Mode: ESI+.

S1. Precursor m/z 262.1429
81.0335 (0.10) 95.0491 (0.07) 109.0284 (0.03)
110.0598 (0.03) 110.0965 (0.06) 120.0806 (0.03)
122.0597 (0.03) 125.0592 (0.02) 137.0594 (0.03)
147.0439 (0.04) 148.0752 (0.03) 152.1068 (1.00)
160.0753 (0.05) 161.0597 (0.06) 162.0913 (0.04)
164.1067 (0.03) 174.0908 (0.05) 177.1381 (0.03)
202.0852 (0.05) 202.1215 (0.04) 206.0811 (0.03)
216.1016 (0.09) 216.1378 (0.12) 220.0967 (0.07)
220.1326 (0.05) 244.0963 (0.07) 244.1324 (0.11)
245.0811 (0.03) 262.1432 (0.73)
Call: Ion formula C15H20NO3+; adduct and structure open. Confidence 0.99. RT 3.6 min.
Peak assignments: 81.0335 C5H5O+; 95.0491 C6H7O+; 110.0965 C7H12N+; 152.1068 C9H14NO+; 160.0753 C10H10NO+; 161.0597 C10H9O2+; 174.0908 C11H12NO+ (C4H8O2 lost); 202.0852 C12H12NO2+ (C3H8O lost); 202.1215 C13H16NO+ (C2H4O2 lost); 216.1016 C13H14NO2+ (C2H6O lost); 216.1378 C14H18NO+ (CH2O2 lost); 220.0967 C12H14NO3+ (C3H6 lost); 220.1326 C13H18NO2+ (C2H2O lost); 244.1324 C15H18NO2+ (H2O lost); 262.1432 C15H20NO3+ precursor

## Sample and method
Instrument: Q Exactive
Preparation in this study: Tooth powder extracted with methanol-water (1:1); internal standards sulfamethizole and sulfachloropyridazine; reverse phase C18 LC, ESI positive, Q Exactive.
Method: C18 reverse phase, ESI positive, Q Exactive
Extract: methanol-water (1:1)
Material: coffee stain extract
Run type: standard
Dataset: phase2 1000 teeth
